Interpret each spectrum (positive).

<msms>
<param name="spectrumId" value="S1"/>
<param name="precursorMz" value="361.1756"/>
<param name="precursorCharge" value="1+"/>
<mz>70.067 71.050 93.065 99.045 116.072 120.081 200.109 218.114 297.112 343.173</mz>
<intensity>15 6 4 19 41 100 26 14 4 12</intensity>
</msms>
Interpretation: Likely formula C19H24N2O5 ([M+H]+, ion C19H25N2O5+). (p = 0.93). Eluted at 13.9 min.
Peak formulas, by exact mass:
  71.050 = C4H7O+
  93.065 = C2H9N2O2+
  99.045 = C5H7O2+
  120.081 = C8H10N+
  297.112 = C18H17O4+ (CH8N2O lost)

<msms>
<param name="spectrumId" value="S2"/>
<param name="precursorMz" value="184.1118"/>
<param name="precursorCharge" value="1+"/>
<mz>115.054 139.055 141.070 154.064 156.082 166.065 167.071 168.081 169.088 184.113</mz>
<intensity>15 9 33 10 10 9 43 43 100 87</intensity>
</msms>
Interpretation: Likely formula C13H13N ([M+H]+, ion C13H14N+). Likely class: Pyridines and derivatives. (p = 0.97). Eluted at 12.8 min.
Peak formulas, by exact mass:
  115.054 = C9H7+ (C4H7N lost)
  139.055 = C11H7+ (C2H7N lost)
  141.070 = C11H9+ (C2H5N lost)
  156.082 = C11H10N+ (C2H4 lost)
  168.081 = C12H10N+ (CH4 lost)
  169.088 = C12H11N+•
  184.113 = C13H14N+ precursor

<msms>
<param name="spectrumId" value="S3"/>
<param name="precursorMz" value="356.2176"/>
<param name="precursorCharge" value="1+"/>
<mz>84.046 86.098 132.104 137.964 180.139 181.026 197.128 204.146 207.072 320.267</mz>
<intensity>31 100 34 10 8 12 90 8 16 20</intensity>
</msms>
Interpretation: Ion formula C17H30N3O5+; adduct and structure open. (p = 1.00). Eluted at 13.6 min.
Peak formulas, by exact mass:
  86.098 = C5H12N+
  180.139 = C11H18NO+
  181.026 = C7H5N2O4+
  197.128 = C10H17N2O2+

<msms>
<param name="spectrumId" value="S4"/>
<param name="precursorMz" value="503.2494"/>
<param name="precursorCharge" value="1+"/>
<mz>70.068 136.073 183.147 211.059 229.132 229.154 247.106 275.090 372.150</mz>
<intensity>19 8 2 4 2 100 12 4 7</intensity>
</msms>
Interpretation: Likely formula C25H34N4O7 ([M+H]+, ion C25H35N4O7+). (p = 0.92). Eluted at 12.9 min.
Peak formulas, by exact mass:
  229.154 = C11H21N2O3+

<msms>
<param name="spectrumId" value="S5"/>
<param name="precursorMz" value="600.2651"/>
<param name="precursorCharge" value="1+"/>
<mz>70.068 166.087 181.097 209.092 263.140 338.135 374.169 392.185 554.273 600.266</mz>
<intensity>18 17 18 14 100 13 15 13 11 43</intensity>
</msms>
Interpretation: Likely formula C29H37N5O9 ([M+H]+, ion C29H38N5O9+). (p = 0.90). Eluted at 12.8 min.
Peak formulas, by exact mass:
  166.087 = C9H12NO2+
  181.097 = C9H13N2O2+
  209.092 = C10H13N2O3+
  263.140 = C14H19N2O3+
  338.135 = C15H20N3O6+
  600.266 = C29H38N5O9+ precursor
Structure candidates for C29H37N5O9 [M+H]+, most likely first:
  O=C(O)CCC(NC(=O)C1CCCN1C(=O)C1CCC(=O)N1)C(=O)N1CCCC1C(=O)NC(Cc1ccccc1)C(=O)O (in silico) (0.17)
  other (0.83)

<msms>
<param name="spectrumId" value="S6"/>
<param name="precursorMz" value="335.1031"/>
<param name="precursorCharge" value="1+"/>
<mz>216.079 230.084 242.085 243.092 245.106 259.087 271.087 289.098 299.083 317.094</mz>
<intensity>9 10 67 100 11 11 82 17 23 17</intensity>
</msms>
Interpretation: Likely formula C19H14N2O4 ([M+H]+, ion C19H15N2O4+). (p = 0.97). Eluted at 12.9 min.
Peak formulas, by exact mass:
  242.085 = C17H10N2+•
  243.092 = C17H11N2+ (C2H4O4 lost)
  245.106 = C17H13N2+ (C2H2O4 lost)
  259.087 = C17H11N2O+ (C2H4O3 lost)
  271.087 = C18H11N2O+ (CH2O2 + H2O lost)
  289.098 = C18H13N2O2+ (CH2O2 lost)
  299.083 = C19H11N2O2+ (2 H2O lost)
  317.094 = C19H13N2O3+ (H2O lost)

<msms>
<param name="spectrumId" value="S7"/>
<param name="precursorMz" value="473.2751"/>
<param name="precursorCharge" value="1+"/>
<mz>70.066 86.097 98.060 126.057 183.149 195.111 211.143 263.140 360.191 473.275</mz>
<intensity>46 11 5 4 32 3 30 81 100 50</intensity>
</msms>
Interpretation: Likely formula C25H36N4O5 ([M+H]+, ion C25H37N4O5+). (p = 0.98). Eluted at 13.3 min.
Peak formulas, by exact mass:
  86.097 = C5H12N+
  98.060 = C5H8NO+
  183.149 = C10H19N2O+
  211.143 = C11H19N2O2+
  263.140 = C14H19N2O3+
  360.191 = C19H26N3O4+
  473.275 = C25H37N4O5+ precursor
Structure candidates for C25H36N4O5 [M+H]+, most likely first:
  CCC(C)C(N)C(=O)N1CCCC1C(=O)N1CCCC1C(=O)NC(Cc1ccccc1)C(=O)O (in silico) (0.08)
  CC(C)CC(N)C(=O)N1CCCC1C(=O)N1CCCC1C(=O)NC(Cc1ccccc1)C(=O)O (in silico) (0.04)
  other (0.88)

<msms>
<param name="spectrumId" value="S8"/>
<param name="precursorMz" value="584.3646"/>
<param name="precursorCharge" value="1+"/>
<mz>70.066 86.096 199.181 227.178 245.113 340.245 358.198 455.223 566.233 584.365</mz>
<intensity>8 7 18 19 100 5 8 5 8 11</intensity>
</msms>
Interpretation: Likely formula C28H49N5O8 ([M+H]+, ion C28H50N5O8+). (p = 0.98). Eluted at 12.9 min.
Peak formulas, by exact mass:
  70.066 = C4H8N+
  86.096 = C5H12N+
  199.181 = C11H23N2O+
  245.113 = C10H17N2O5+
  340.245 = C14H34N3O6+
  358.198 = C16H28N3O6+
  584.365 = C28H50N5O8+ precursor

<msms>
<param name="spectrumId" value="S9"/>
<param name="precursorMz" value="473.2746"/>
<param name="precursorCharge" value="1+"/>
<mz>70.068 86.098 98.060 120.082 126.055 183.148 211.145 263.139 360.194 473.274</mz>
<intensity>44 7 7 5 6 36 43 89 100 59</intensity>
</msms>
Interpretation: Likely formula C25H36N4O5 ([M+H]+, ion C25H37N4O5+). Likely class: Polypeptides. (p = 0.97). Eluted at 13.2 min.
Peak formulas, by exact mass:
  98.060 = C5H8NO+
  120.082 = C8H10N+
  126.055 = C6H8NO2+
  183.148 = C10H19N2O+
  211.145 = C11H19N2O2+
  263.139 = C14H19N2O3+
  473.274 = C25H37N4O5+ precursor
Structure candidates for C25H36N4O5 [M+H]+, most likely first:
  CCC(C)C(N)C(=O)N1CCCC1C(=O)N1CCCC1C(=O)NC(Cc1ccccc1)C(=O)O (in silico) (0.06)
  CC(C)CC(N)C(=O)N1CCCC1C(=O)N1CCCC1C(=O)NC(Cc1ccccc1)C(=O)O (in silico) (0.05)
  other (0.89)

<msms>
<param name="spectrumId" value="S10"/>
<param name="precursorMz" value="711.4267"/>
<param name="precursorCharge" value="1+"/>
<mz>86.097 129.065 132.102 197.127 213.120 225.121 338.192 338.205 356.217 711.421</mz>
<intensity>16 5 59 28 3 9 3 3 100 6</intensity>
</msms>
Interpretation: Ion formula C34H59N6O10+; adduct and structure open. (p = 0.96). Eluted at 13.4 min.
Peak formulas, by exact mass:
  86.097 = C5H12N+
  129.065 = C5H9N2O2+
  132.102 = C6H14NO2+
  197.127 = C8H15N5O+•
  225.121 = C6H17N4O5+
  711.421 = C34H59N6O10+ precursor

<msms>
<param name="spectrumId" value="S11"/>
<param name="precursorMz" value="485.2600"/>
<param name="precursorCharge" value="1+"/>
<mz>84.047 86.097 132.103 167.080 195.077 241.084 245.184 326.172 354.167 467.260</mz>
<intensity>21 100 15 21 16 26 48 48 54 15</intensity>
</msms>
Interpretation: Ion formula C22H37N4O8+; adduct and structure open. (p = 0.96). Eluted at 12.9 min.
Peak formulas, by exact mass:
  86.097 = C5H12N+
  132.103 = C6H14NO2+
  195.077 = C9H11N2O3+
  241.084 = C10H13N2O5+
  326.172 = C15H24N3O5+
  354.167 = C16H24N3O6+

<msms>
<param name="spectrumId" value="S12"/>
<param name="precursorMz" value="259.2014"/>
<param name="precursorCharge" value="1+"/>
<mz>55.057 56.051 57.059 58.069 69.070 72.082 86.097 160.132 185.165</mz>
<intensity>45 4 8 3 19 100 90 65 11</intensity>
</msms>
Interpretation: Likely formula C13H26N2O3 ([M+H]+, ion C13H27N2O3+). (p = 0.98). Eluted at 13.3 min.
Peak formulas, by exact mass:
  69.070 = C5H9+
  72.082 = C4H10N+
  86.097 = C5H12N+
  185.165 = C10H21N2O+ (C3H6O2 lost)
Structure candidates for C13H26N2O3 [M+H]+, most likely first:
  CCOC(=O)C(NC(=O)C(N)C(C)C)C(C)CC (in silico) (0.13)
  other (0.87)

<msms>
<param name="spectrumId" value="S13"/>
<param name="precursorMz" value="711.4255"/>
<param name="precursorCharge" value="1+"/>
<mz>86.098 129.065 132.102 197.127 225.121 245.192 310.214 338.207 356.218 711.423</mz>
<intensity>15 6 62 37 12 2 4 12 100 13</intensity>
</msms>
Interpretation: Ion formula C34H59N6O10+; adduct and structure open. (p = 0.96). Eluted at 13.3 min.
Peak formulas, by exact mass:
  132.102 = C6H14NO2+
  197.127 = C8H15N5O+•
  338.207 = C17H28N3O4+
  356.218 = C17H30N3O5+
  711.423 = C34H59N6O10+ precursor

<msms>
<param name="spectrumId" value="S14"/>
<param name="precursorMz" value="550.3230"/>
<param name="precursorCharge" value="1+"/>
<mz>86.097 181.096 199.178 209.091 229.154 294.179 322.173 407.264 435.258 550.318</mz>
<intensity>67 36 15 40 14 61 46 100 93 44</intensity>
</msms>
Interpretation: Likely formula C27H43N5O7 ([M+H]+, ion C27H44N5O7+). Likely class: Polypeptides. (p = 0.93). Eluted at 14.5 min.
Peak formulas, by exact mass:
  86.097 = C5H12N+
  209.091 = C10H13N2O3+
  322.173 = C11H24N5O6+
  435.258 = C22H35N4O5+
Structure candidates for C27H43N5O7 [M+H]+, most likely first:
  CCC(C)C(NC(=O)C1CCCN1C(=O)C1CCC(=O)N1)C(=O)NC(C(=O)N1CCCC1C(=O)O)C(C)CC (in silico) (0.11)
  other (0.89)

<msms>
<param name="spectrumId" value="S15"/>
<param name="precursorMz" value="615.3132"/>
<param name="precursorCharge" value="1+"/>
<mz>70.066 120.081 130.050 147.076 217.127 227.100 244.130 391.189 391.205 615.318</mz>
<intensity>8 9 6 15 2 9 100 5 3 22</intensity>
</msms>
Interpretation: Likely formula C30H42N6O8 ([M+H]+, ion C30H43N6O8+). Likely class: Polypeptides. (p = 0.97). Eluted at 14.2 min.
Peak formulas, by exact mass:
  70.066 = C4H8N+
  120.081 = C8H10N+
  130.050 = C5H8NO3+
  227.100 = C5H15N4O6+
  244.130 = C10H18N3O4+
  615.318 = C30H43N6O8+ precursor
Structure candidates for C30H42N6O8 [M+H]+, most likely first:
  CCC(C)C(NC(=O)C1CCC(=O)N1)C(=O)NC(Cc1ccccc1)C(=O)N1CCCC1C(=O)NC(CCC(N)=O)C(=O)O (in silico) (0.14)
  other (0.86)

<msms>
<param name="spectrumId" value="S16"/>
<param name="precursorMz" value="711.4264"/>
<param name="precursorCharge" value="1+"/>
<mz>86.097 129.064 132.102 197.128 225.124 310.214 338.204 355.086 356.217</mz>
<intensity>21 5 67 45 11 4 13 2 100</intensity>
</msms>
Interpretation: Ion formula C34H59N6O10+; adduct and structure open. (p = 0.96). Eluted at 13.3 min.
Peak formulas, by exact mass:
  86.097 = C5H12N+
  132.102 = C6H14NO2+
  197.128 = C10H17N2O2+
  225.124 = C11H17N2O3+
  338.204 = C12H28N5O6+

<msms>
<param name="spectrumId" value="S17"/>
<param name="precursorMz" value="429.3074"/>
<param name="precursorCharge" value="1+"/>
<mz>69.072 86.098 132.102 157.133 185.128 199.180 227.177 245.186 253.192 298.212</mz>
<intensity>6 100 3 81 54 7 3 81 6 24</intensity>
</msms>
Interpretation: Likely formula C21H40N4O5 ([M+H]+, ion C21H41N4O5+). Likely class: Polypeptides. (p = 0.99). Eluted at 13.8 min.
Peak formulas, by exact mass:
  86.098 = C5H12N+
  157.133 = C8H17N2O+
  185.128 = C9H17N2O2+
  199.180 = C11H23N2O+
  245.186 = C12H25N2O3+
  253.192 = C14H25N2O2+
  298.212 = C15H28N3O3+
Structure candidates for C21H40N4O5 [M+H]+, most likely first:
  CC(C)CC(NC(=O)C(CC(C)C)NC(=O)C(CC(C)C)NC(=O)C(C)N)C(=O)O (in silico) (0.09)
  CCC(C)C(NC(=O)C(CC(C)C)NC(=O)C(CC(C)C)NC(=O)C(C)N)C(=O)O (in silico) (0.03)
  other (0.88)

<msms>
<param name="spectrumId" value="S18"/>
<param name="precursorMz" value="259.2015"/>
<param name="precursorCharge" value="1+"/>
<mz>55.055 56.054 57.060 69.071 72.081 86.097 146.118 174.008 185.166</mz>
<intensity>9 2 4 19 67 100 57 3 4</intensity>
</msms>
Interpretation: Likely formula C13H26N2O3 ([M+H]+, ion C13H27N2O3+). (p = 0.99). Eluted at 12.8 min.
Peak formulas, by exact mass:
  55.055 = C4H7+
  69.071 = C5H9+
  72.081 = C4H10N+
  86.097 = C5H12N+
  146.118 = C7H16NO2+
Structure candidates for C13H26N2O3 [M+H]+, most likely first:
  CCOC(=O)C(NC(=O)C(N)C(C)CC)C(C)C (in silico) (0.17)
  other (0.83)

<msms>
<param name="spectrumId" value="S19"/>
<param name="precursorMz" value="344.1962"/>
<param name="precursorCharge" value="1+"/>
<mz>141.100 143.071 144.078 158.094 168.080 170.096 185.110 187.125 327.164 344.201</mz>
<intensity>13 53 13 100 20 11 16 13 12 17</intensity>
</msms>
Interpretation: Likely formula C19H25N3O3 ([M+H]+, ion C19H26N3O3+). (p = 0.97). Eluted at 14.5 min.
Peak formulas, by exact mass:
  143.071 = C7H11O3+
  168.080 = C12H10N+
  170.096 = C12H12N+
  344.201 = C19H26N3O3+ precursor
Structure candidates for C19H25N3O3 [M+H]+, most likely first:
  CC(C)CC(NC(=O)C1Cc2c([nH]c3ccccc23)C(C)N1)C(=O)O (in silico) (0.08)
  CCC(C)C(NC(=O)C1Cc2c([nH]c3ccccc23)C(C)N1)C(=O)O (in silico) (0.05)
  other (0.87)

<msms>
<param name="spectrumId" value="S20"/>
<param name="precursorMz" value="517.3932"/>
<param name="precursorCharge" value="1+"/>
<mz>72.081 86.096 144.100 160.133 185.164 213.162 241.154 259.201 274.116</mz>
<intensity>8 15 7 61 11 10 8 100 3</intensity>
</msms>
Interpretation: Ion formula C26H53N4O6+; adduct and structure open. (p = 0.99). Eluted at 13.3 min.
Peak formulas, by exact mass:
  72.081 = C4H10N+
  86.096 = C5H12N+
  160.133 = C8H18NO2+
  185.164 = C10H21N2O+
  241.154 = C12H21N2O3+
  259.201 = C13H27N2O3+

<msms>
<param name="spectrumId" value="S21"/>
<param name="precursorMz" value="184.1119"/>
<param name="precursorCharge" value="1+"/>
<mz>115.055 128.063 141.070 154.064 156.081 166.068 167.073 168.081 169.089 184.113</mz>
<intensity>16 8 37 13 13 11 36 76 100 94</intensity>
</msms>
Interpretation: Likely formula C13H13N ([M+H]+, ion C13H14N+). Likely class: Pyridines and derivatives. (p = 0.97). Eluted at 12.8 min.
Peak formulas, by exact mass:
  115.055 = C9H7+ (C4H7N lost)
  141.070 = C11H9+ (C2H5N lost)
  154.064 = C11H8N+ (C2H6 lost)
  156.081 = C11H10N+ (C2H4 lost)
  168.081 = C12H10N+ (CH4 lost)
  169.089 = C12H11N+•
  184.113 = C13H14N+ precursor

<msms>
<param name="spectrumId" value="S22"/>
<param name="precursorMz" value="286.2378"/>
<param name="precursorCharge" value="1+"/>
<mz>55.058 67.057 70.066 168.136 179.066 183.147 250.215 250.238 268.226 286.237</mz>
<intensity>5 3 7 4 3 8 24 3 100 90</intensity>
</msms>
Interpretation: Likely formula C16H31NO3 ([M+H]+, ion C16H32NO3+). (p = 0.96). Eluted at 14.4 min.
Peak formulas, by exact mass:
  70.066 = C4H8N+
  250.215 = C16H28NO+ (2 H2O lost)
  268.226 = C16H30NO2+ (H2O lost)
  286.237 = C16H32NO3+ precursor
Structure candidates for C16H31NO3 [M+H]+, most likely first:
  CC1NC(CCCCCCCCCC(=O)O)CCC1O (in silico) (0.19)
  other (0.81)

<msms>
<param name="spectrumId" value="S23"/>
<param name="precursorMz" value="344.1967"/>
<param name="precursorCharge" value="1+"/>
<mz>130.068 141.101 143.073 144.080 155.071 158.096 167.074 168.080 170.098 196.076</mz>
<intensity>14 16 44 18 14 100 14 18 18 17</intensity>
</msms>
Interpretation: Likely formula C19H25N3O3 ([M+H]+, ion C19H26N3O3+). (p = 0.96). Eluted at 13.6 min.
Peak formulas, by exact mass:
  141.101 = C7H13N2O+
  143.073 = C10H9N+•
  155.071 = C8H11O3+
  158.096 = C11H12N+
  167.074 = C12H9N+•
  168.080 = C12H10N+
  170.098 = C12H12N+
  196.076 = C13H10NO+
Structure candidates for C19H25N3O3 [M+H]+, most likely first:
  CC(C)CC(NC(=O)C1Cc2c([nH]c3ccccc23)C(C)N1)C(=O)O (in silico) (0.08)
  CCC(C)C(NC(=O)C1Cc2c([nH]c3ccccc23)C(C)N1)C(=O)O (in silico) (0.05)
  other (0.87)

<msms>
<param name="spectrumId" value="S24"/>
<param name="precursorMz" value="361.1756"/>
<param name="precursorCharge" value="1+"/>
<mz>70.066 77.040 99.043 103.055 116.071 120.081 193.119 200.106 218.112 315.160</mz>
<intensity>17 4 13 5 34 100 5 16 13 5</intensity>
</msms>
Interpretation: Likely formula C19H24N2O5 ([M+H]+, ion C19H25N2O5+). (p = 0.93). Eluted at 13.9 min.
Peak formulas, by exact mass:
  70.066 = C4H8N+
  99.043 = C5H7O2+
  103.055 = C8H7+
  116.071 = C5H10NO2+
  120.081 = C8H10N+
  193.119 = C7H17N2O4+
  200.106 = C13H14NO+

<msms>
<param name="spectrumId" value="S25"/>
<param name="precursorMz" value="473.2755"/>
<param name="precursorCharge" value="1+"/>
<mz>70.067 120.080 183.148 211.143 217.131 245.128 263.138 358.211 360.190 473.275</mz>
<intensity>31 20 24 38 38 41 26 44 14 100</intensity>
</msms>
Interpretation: Likely formula C25H36N4O5 ([M+H]+, ion C25H37N4O5+). Likely class: Polypeptides. (p = 1.00). Eluted at 14.1 min.
Peak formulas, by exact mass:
  120.080 = C8H10N+
  245.128 = C14H17N2O2+
  263.138 = C14H19N2O3+
  358.211 = C20H28N3O3+
  360.190 = C19H26N3O4+
  473.275 = C25H37N4O5+ precursor
Structure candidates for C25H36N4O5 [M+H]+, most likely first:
  CC(C)CC(N)C(=O)N1CCCC1C(=O)NC(Cc1ccccc1)C(=O)N1CCCC1C(=O)O (in silico) (0.12)
  CCC(C)C(N)C(=O)N1CCCC1C(=O)NC(Cc1ccccc1)C(=O)N1CCCC1C(=O)O (in silico) (0.06)
  other (0.82)

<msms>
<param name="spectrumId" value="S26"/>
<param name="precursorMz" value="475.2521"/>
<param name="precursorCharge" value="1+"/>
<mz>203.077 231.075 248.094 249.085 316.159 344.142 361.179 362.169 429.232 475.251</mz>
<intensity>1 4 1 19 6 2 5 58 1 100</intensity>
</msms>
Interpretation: Likely formula C22H36N4O6 ([M+Na]+, ion C22H36N4NaO6+). (p = 0.97). Eluted at 13.8 min.
Peak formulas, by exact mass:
  231.075 = C10H12N2NaO3+
  362.169 = C16H25N3NaO5+
  475.251 = C22H36N4NaO6+ precursor

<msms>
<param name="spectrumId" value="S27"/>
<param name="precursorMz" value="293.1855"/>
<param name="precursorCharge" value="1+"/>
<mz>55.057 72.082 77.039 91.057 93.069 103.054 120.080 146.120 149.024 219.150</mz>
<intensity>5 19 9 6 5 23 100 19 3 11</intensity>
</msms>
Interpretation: Likely formula C16H24N2O3 ([M+H]+, ion C16H25N2O3+). (p = 0.99). Eluted at 14.5 min.
Peak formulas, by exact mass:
  72.082 = C4H10N+
  77.039 = C6H5+
  103.054 = C8H7+
  120.080 = C8H10N+
  219.150 = C13H19N2O+ (C3H6O2 lost)
Structure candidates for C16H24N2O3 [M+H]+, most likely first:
  CCOC(=O)C(NC(=O)C(N)Cc1ccccc1)C(C)C (in silico) (0.14)
  other (0.86)

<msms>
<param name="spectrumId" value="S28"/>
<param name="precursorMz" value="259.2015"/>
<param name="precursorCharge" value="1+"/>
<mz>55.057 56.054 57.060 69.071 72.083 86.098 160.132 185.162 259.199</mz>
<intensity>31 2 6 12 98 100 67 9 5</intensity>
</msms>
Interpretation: Ion formula C13H27N2O3+; adduct and structure open. Possibly formed in the source. (p = 0.97). Eluted at 13.3 min.
Peak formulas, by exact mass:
  69.071 = C5H9+
  86.098 = C5H12N+
  160.132 = C8H18NO2+ (C5H9NO lost)
  259.199 = C13H27N2O3+ precursor

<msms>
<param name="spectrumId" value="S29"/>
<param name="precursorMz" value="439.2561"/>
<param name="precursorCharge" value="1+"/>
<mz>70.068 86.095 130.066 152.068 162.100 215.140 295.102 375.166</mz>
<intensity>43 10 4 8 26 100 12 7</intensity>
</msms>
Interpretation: Likely formula C21H34N4O6 ([M+H]+, ion C21H35N4O6+). (p = 0.94). Eluted at 13.5 min.
Peak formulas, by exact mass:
  215.140 = C10H19N2O3+
Structure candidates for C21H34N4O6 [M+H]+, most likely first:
  CCC(C)C(NC(=O)C1CCC(=O)N1)C(=O)N1CCCC1C(=O)NC(C(=O)O)C(C)C (in silico) (0.07)
  CC(C)CC(NC(=O)C1CCC(=O)N1)C(=O)N1CCCC1C(=O)NC(C(=O)O)C(C)C (in silico) (0.05)
  other (0.88)

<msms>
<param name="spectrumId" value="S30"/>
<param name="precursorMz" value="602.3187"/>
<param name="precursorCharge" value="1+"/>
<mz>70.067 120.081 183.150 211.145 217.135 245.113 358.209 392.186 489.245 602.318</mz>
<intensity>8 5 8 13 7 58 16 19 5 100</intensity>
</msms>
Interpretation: Likely formula C30H43N5O8 ([M+H]+, ion C30H44N5O8+). (p = 0.99). Eluted at 12.9 min.
Peak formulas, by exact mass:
  120.081 = C8H10N+
  183.150 = C10H19N2O+
  211.145 = C11H19N2O2+
  217.135 = C13H17N2O+
  245.113 = C10H17N2O5+
  358.209 = C15H28N5O5+
  392.186 = C24H26NO4+
  602.318 = C30H44N5O8+ precursor

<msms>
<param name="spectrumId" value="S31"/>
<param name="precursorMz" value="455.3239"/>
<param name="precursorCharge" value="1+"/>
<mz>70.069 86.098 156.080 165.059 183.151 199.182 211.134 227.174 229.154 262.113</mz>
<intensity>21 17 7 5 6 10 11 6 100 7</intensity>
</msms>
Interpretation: Likely formula C23H42N4O5 ([M+H]+, ion C23H43N4O5+). (p = 0.98). Eluted at 14.1 min.
Peak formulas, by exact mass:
  86.098 = C5H12N+
  199.182 = C11H23N2O+
  211.134 = C12H19O3+
  227.174 = C12H23N2O2+
  229.154 = C11H21N2O3+

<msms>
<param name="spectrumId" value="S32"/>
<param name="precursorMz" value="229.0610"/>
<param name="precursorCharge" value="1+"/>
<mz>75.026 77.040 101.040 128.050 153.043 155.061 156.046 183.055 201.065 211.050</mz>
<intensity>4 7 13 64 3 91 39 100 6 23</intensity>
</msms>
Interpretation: Likely formula C12H8N2O3 ([M+H]+, ion C12H9N2O3+). (p = 1.00). Eluted at 13.9 min.
Peak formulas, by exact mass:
  101.040 = C8H5+
  128.050 = C9H6N+
  155.061 = C10H7N2+ (C2H2O3 lost)
  156.046 = C10H6NO+ (C2H3NO2 lost)
  183.055 = C11H7N2O+ (CH2O2 lost)
  201.065 = C11H9N2O2+ (CO lost)
  211.050 = C12H7N2O2+ (H2O lost)

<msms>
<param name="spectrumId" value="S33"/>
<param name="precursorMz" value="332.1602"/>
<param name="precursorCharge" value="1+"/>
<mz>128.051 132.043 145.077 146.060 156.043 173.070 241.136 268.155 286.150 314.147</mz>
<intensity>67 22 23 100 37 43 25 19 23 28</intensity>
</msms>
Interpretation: Likely formula C17H21N3O4 ([M+H]+, ion C17H22N3O4+). (p = 0.92). Eluted at 12.8 min.
Peak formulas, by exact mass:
  145.077 = C9H9N2+
  146.060 = C9H8NO+
  156.043 = C7H8O4+•
  241.136 = C15H17N2O+ (C2H5NO3 lost)

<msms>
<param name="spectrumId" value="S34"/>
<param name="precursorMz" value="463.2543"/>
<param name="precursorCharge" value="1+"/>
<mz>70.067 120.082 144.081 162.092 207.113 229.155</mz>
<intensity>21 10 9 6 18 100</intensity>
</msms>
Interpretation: Ion formula C23H35N4O6+; adduct and structure open. (p = 1.00). Eluted at 13.6 min.
Peak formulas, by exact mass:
  120.082 = C8H10N+
  144.081 = C10H10N+
  162.092 = C10H12NO+
  207.113 = C11H15N2O2+
  229.155 = C11H21N2O3+

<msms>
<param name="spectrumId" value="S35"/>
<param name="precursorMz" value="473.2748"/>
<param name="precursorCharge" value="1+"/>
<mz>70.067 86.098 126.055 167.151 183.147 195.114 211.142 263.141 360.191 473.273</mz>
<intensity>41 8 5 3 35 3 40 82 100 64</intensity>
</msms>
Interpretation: Likely formula C25H36N4O5 ([M+H]+, ion C25H37N4O5+). Likely class: Polypeptides. (p = 0.98). Eluted at 13.4 min.
Peak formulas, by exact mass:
  126.055 = C6H8NO2+
  263.141 = C14H19N2O3+
  360.191 = C19H26N3O4+
  473.273 = C25H37N4O5+ precursor
Structure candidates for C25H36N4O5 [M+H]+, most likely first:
  CCC(C)C(N)C(=O)N1CCCC1C(=O)N1CCCC1C(=O)NC(Cc1ccccc1)C(=O)O (in silico) (0.06)
  CC(C)CC(N)C(=O)N1CCCC1C(=O)N1CCCC1C(=O)NC(Cc1ccccc1)C(=O)O (in silico) (0.05)
  other (0.89)

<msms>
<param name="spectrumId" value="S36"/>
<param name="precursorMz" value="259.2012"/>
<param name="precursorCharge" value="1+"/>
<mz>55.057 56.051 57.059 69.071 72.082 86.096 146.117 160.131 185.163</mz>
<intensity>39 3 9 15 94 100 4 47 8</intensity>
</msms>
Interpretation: Likely formula C13H26N2O3 ([M+H]+, ion C13H27N2O3+). Likely class: Carboxylic acids and derivatives. (p = 0.96). Eluted at 13.2 min.
Peak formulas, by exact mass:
  72.082 = C4H10N+
  86.096 = C5H12N+
Structure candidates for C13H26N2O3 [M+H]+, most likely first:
  CCOC(=O)C(NC(=O)C(N)C(C)CC)C(C)C (in silico) (0.17)
  other (0.83)

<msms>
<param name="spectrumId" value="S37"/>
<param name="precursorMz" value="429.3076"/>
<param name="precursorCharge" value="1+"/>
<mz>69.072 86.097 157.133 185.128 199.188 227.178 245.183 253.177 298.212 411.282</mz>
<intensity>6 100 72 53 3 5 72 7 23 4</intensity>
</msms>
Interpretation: Likely formula C21H40N4O5 ([M+H]+, ion C21H41N4O5+). (p = 0.98). Eluted at 13.8 min.
Peak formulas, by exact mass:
  86.097 = C5H12N+
  157.133 = C8H17N2O+
  185.128 = C9H17N2O2+
  253.177 = C10H25N2O5+
  298.212 = C15H28N3O3+
Structure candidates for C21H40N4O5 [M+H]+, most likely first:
  CC(C)CC(NC(=O)C(CC(C)C)NC(=O)C(CC(C)C)NC(=O)C(C)N)C(=O)O (in silico) (0.09)
  CCC(C)C(NC(=O)C(CC(C)C)NC(=O)C(CC(C)C)NC(=O)C(C)N)C(=O)O (in silico) (0.03)
  other (0.88)

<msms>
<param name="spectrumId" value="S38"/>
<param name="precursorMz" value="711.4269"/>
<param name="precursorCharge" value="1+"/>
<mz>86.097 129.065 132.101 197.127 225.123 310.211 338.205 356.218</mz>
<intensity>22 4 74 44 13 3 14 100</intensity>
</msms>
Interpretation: Ion formula C34H59N6O10+; adduct and structure open. (p = 0.96). Eluted at 13.3 min.
Peak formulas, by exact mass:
  86.097 = C5H12N+
  129.065 = C5H9N2O2+
  132.101 = C6H14NO2+
  225.123 = C11H17N2O3+
  338.205 = C12H28N5O6+
  356.218 = C17H30N3O5+

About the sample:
Source given for the study: vinegar
MS platform: Agilent 5977B,  TripleTOF5600
Material: commercial vinegar
Project: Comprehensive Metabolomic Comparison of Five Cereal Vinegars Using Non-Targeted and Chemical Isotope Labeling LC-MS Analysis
Keywords: GC-MS, LC-MS
